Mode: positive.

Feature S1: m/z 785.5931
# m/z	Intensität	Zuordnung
184.0743	0.08
339.2668	0.07	C24H35O+
357.2786	1.00	C24H37O2+
358.2802	0.21
375.2880	0.12	C24H39O3+
376.2896	0.04
785.5904	0.18	precursor
Interpretation: The ion is C48H81O8+. Elutes at 3.8 min.
Candidates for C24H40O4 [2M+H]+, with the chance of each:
- ChenoDeoxyCholic acid, CC(CCC(=O)O)C1CCC2C3C(O)CC4CC(O)CCC4(C)C3CCC12C 0.30
- Hyodeoxycholic acid, CC(CCC(=O)O)C1CCC2C3CC(O)C4CC(O)CCC4(C)C3CCC12C 0.06
- something else 0.64

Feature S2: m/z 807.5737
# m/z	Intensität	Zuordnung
357.2812	0.10
413.2607	0.04
415.2832	1.00
416.2867	0.21
417.2907	0.09
431.2440	0.04	C25H35O6+
433.2883	0.14
434.2921	0.05
608.4202	0.08
608.9174	0.05
807.5716	0.21	precursor
Interpretation: The ion is C48H80NaO8+. Class: Steroids and steroid derivatives. Elutes at 3.8 min.

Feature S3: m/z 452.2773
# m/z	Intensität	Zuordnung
87.1016	0.05
104.1065	0.06
109.0981	0.06
115.9658	0.07
184.0451	0.06
194.2233	0.08
255.2156	0.07
258.2128	0.06
278.8586	0.06
280.2696	0.11
301.9756	0.07
307.2505	0.06
309.7055	0.06
311.2577	1.00	C19H35O3+
312.2597	0.18
322.9959	0.06
341.6769	0.06
342.0399	0.09
357.2780	0.15
361.2043	0.06
364.2674	0.06
404.1866	0.07
415.2831	0.10
421.7823	0.08
431.2513	0.13
434.2684	0.22	C21H41NO6P+ loss of H2O
449.2512	0.11
452.2791	0.66	precursor
Interpretation: lysophosphatidylethanolamine; LPE 16:1; C21H42NO7P; [M+H]+. Elutes at 3.8 min.

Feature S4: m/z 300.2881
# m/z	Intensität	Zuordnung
80.0207	0.12
105.0659	0.10
142.0293	0.07
167.9930	0.06
179.1767	0.07
183.0439	0.06
192.8821	0.09
194.1354	0.07
195.0310	0.08
200.1467	0.07
219.1714	0.11
225.0226	0.08
235.0615	0.07
243.0197	0.09
248.1296	0.09
252.2697	0.08	C17H34N+ loss of CH4O2
255.1300	0.10
255.9990	0.06
261.1407	0.06
262.2473	0.07
263.1958	0.11
265.1169	0.09
268.1543	0.11
270.1576	0.10
277.1442	0.08
282.2776	1.00	C18H36NO+ loss of H2O
283.2753	0.38
300.2871	0.06	precursor
Interpretation: The ion is C18H38NO2+. Elutes at 3.9 min.

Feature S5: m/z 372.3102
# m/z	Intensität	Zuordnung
85.0291	0.46	C4H5O2+
144.1017	0.02	C7H14NO2+
145.1072	0.03
155.0361	0.02
163.1067	0.03
211.2119	0.02
215.0872	0.04
215.1777	0.02
229.2222	0.03
233.0703	0.02
235.0236	0.03
241.1551	0.04
248.1429	0.03
248.9270	0.03
268.9767	0.02
272.1209	0.03
274.8902	0.03
278.1750	0.02
296.9051	0.02
304.8781	0.02
304.9777	0.03
313.2411	0.10
313.9715	0.02
347.1913	0.03
354.2125	0.03
357.2802	0.03
370.3322	0.02
372.3085	1.00	precursor
Interpretation: The ion is C21H42NO4+. Class: Fatty Acyls. Elutes at 4.0 min.

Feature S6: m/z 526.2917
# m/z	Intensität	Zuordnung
93.0695	0.05	C7H9+
385.2729	1.00	C25H37O3+
386.2761	0.25
524.2732	0.11
526.2928	0.26	precursor
Interpretation: lysophosphatidylethanolamine; LPE 22:6; C27H44NO7P; [M+H]+. Elutes at 4.0 min.

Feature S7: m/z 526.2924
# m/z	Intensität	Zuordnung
91.0538	0.04	C7H7+
385.2739	1.00	C25H37O3+
386.2793	0.18
387.2797	0.05
524.2775	0.08
526.2925	0.23	precursor
Interpretation: Lipid: LPE 22:6 (C27H44NO7P, [M+H]+). The chain is known only by its carbons and double bonds. Elutes at 4.1 min.

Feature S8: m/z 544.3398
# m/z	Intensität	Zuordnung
184.0728	1.00	C5H15NO4P+
483.2472	0.04
498.4934	0.05
542.3162	0.05
544.3375	0.46	precursor
Interpretation: Lipid: LPC 20:4 (C28H50NO7P, [M+H]+). Elutes at 4.1 min.

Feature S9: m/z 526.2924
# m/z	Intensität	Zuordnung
385.2732	1.00	C25H37O3+
386.2748	0.20
524.2734	0.08
526.2914	0.22	precursor
Interpretation: [M+H]+ of LPE 22:6, C27H44NO7P (rule-based lipid annotation). The chain is known only by its carbons and double bonds. Elutes at 4.1 min.

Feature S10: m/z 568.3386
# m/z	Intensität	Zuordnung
86.0947	0.04	C5H12N+
184.0726	1.00	C5H15NO4P+
185.0716	0.05
385.2797	0.10
507.2374	0.05
545.9882	0.04
566.3185	0.15
568.3398	0.58	precursor
Interpretation: The ion is C30H51NO7P+. Elutes at 4.1 min.

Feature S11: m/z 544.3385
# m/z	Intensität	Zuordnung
124.9988	0.06	C2H6O4P+
184.0729	1.00	C5H15NO4P+
185.0762	0.08
399.2624	0.04	C22H40O4P+
542.3156	0.07
544.3408	0.64	precursor
Interpretation: [M+H]+ of LPC 20:4, C28H50NO7P (rule-based lipid annotation). Elutes at 4.1 min.

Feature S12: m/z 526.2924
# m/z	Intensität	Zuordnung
131.0856	0.02	C10H11+
173.0203	0.03	C3H10O6P+
354.2804	0.07	C24H36NO+
385.2726	0.52	C25H37O3+
386.2759	0.13
387.2770	0.02
481.2325	0.07	C25H38O7P+ loss of C2H7N
482.2391	0.02
508.2840	0.18	C27H43NO6P+ loss of H2O
524.2737	0.20
526.2923	1.00	precursor
Interpretation: LPE 22:6, C27H44NO7P, [M+H]+; lysophosphatidylethanolamine by its class-specific fragments. Elutes at 4.1 min.

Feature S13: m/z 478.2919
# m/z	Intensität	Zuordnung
104.1067	0.04	C5H14NO+
125.0011	0.04
155.0119	0.05
184.0726	0.13	C5H15NO4P+
306.2785	0.08	C20H36NO+
337.2738	0.69	C21H37O3+
338.2757	0.16
460.2838	0.20	C23H43NO6P+ loss of H2O
461.2882	0.05
478.2939	1.00	precursor
Interpretation: The ion is C23H45NO7P+. Class: Glycerophospholipids. Elutes at 4.1 min.

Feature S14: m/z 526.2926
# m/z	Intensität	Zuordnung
95.0847	0.04	C7H11+
131.0839	0.04	C10H11+
145.1029	0.04
157.1013	0.05	C12H13+
159.1191	0.05
354.2750	0.06
355.2843	0.05	C21H39O4+
385.2727	0.92	C25H37O3+
386.2795	0.20	C21H41NO3P+
481.2313	0.14	C25H38O7P+ loss of C2H7N
482.2328	0.06
508.2803	0.19	C27H43NO6P+ loss of H2O
524.2750	0.25
526.2916	1.00	precursor
Interpretation: lysophosphatidylethanolamine; LPE 22:6; C27H44NO7P; [M+H]+. The chain is known only by its carbons and double bonds. Elutes at 4.1 min.

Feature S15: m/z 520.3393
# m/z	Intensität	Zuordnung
104.1063	0.26	C5H14NO+
124.9988	0.07	C2H6O4P+
184.0724	0.89	C5H15NO4P+
185.0763	0.06
337.2748	0.04
502.3267	0.05	C26H49NO6P+ loss of H2O
520.3389	1.00	precursor
Interpretation: LPC 18:2, C26H50NO7P, [M+H]+; lysophosphatidylcholine by its class-specific fragments. Double-bond position and branching are not determined. Elutes at 4.2 min.

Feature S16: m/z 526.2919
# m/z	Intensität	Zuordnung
117.0707	0.07	C9H9+
119.0852	0.06	C9H11+
121.1018	0.05	C9H13+
131.0837	0.05	C10H11+
133.0988	0.06
145.1000	0.06	C11H13+
147.1153	0.06	C11H15+
173.0228	0.05
184.0714	0.06	C5H15NO4P+
354.2821	0.04
385.2719	0.91	C25H37O3+
386.2791	0.17	C21H41NO3P+
481.2317	0.15	C25H38O7P+ loss of C2H7N
508.2775	0.17	C27H43NO6P+ loss of H2O
509.2902	0.06
524.2766	0.29
526.2917	1.00	precursor
Interpretation: The ion is C27H45NO7P+. Class: Glycerophospholipids. Elutes at 4.2 min.

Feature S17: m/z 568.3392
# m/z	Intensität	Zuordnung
104.1066	0.20	C5H14NO+
124.9987	0.12	C2H6O4P+
184.0726	1.00	C5H15NO4P+
185.0746	0.10
507.2419	0.07
550.3357	0.05
566.3194	0.08
568.3401	0.83	precursor
Interpretation: lysophosphatidylcholine; LPC 22:6; C30H50NO7P; [M+H]+. Elutes at 4.2 min.

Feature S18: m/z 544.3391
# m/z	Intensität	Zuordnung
86.0968	0.04	C5H12N+
104.1062	0.26	C5H14NO+
124.9990	0.09	C2H6O4P+
184.0726	0.88	C5H15NO4P+
185.0737	0.04
296.2392	0.15
399.2663	0.08	C22H40O4P+
483.2471	0.12
484.2520	0.04
526.3243	0.05	C28H49NO6P+ loss of H2O
542.3188	0.22
544.3406	1.00	precursor
Interpretation: Lipid: LPC 20:4 (C28H50NO7P, [M+H]+). Elutes at 4.2 min.

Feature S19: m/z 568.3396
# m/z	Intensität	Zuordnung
86.0954	0.03	C5H12N+
104.1060	0.31	C5H14NO+
125.0005	0.05	C2H6O4P+
184.0482	0.04
184.0730	0.76	C5H15NO4P+
385.2730	0.09
507.2469	0.14
550.3275	0.05	C30H49NO6P+ loss of H2O
566.2288	0.04
566.3173	0.14
568.3364	1.00	precursor
Interpretation: Level 3: LPC 22:6 | C30H50NO7P | [M+H]+. Double-bond position and branching are not determined. Elutes at 4.2 min.

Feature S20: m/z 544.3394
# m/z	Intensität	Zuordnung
104.1062	0.14	C5H14NO+
125.0002	0.04	C2H6O4P+
184.0716	0.64	C5H15NO4P+
296.2400	0.37
297.2446	0.03
314.2565	0.04
399.2659	0.19	C22H40O4P+
400.2685	0.07
401.2651	0.03
471.2898	0.04
542.3228	0.11
544.3403	1.00	precursor
Interpretation: lysophosphatidylcholine; LPC 20:4; C28H50NO7P; [M+H]+. Elutes at 4.2 min.

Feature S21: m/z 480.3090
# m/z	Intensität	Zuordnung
339.2894	1.00	C21H39O3+
340.2923	0.19
480.3088	0.14	precursor
Interpretation: Lipid: LPE 18:1 (C23H46NO7P, [M+H]+). Elutes at 4.5 min.

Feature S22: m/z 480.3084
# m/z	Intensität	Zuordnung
339.2891	1.00	C21H39O3+
340.2935	0.19
480.3099	0.16	precursor
Interpretation: Fragments are those of a lysophosphatidylethanolamine. Mass fits LPE 18:1, C23H46NO7P, as [M+H]+. Elutes at 4.5 min.

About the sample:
Source: Mus musculus
Mass spectrometer: maXis
Preparation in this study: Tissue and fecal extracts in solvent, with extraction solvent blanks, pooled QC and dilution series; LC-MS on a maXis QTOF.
Study: CalTech murine model autism study
Repository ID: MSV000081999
